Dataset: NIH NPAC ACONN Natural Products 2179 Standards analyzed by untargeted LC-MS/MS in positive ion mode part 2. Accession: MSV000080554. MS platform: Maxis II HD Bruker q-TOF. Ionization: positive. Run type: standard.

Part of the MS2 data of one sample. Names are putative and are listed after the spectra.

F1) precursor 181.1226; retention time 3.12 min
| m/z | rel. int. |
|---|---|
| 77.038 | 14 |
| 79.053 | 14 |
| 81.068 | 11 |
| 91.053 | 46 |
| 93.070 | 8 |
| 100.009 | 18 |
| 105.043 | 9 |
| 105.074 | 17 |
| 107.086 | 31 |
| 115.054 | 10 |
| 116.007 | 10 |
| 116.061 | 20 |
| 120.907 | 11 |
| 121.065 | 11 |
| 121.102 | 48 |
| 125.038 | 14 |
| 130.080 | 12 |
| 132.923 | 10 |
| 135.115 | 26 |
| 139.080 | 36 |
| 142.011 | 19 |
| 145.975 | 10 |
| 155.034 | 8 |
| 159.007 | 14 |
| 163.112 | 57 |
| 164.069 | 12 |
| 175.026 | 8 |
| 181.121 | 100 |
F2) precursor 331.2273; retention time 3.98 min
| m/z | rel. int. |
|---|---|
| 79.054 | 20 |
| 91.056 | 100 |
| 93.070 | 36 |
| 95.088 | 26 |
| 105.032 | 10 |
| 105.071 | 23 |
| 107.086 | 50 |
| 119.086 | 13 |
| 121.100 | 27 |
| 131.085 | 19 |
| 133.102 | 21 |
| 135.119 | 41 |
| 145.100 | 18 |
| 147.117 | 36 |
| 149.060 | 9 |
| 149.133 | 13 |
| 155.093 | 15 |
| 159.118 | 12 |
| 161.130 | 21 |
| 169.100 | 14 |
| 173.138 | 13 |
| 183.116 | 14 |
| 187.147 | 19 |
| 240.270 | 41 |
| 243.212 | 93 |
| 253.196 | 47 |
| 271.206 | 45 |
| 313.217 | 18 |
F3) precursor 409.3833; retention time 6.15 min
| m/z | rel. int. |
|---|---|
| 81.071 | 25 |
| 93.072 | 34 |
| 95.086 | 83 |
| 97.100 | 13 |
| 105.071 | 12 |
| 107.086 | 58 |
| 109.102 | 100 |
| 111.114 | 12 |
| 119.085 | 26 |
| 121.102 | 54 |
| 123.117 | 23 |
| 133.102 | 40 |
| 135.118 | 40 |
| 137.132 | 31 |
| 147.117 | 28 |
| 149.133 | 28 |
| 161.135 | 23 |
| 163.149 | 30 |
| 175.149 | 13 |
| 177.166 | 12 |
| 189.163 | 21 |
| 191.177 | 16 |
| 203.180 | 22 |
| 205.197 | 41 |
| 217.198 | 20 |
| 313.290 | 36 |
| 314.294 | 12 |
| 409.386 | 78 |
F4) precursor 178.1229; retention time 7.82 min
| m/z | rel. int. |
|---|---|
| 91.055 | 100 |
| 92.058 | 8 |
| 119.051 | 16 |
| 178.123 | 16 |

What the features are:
F1 (181.1226): Ion formula C11H17O2+; adduct and structure open.
Candidates for C11H16O2 [M+H]+, with the chance of each: Dihydroactinidiolide, CC1(C)CCCC2(C)OC(=O)C=C12, p=0.36; methyl (2E)-2-(2-prop-1-en-2-ylcyclopentylidene)acetate, C=C(C)C1CCCC1=CC(=O)OC, p=0.05; 4,4-dimethyl-5,6,7,8-tetrahydro-1H-isochromen-3-one, CC1(C)C(=O)OCC2=C1CCCC2, p=0.03; not listed, p=0.56
F2 (331.2273): Ion formula C21H31O3+; adduct and structure open. Class: Prenol lipids.
Candidates for C21H32O4 [M+H-H2O]+, with the chance of each: COC(=O)C1(C)CCCC2(C)C3CCC4CC3(CCC12)CC4C(=O)O, p=0.18; not listed, p=0.82
F3 (409.3833): Ion formula C30H49+; adduct and structure open.
F4 (178.1229): Ion formula C11H16NO+; adduct and structure open.
Candidates for C11H16NO [M]+, with the chance of each: (2-formylphenyl)methyl-trimethylazanium, C[N+](C)(C)Cc1ccccc1C=O, p=0.21; (4-formylphenyl)methyl-trimethylazanium, C[N+](C)(C)Cc1ccc(C=O)cc1, p=0.21; trimethyl-(2-oxo-1-phenylethyl)azanium, C[N+](C)(C)C(C=O)c1ccccc1, p=0.05; trimethyl(phenacyl)azanium, C[N+](C)(C)CC(=O)c1ccccc1, p=0.05; not listed, p=0.48
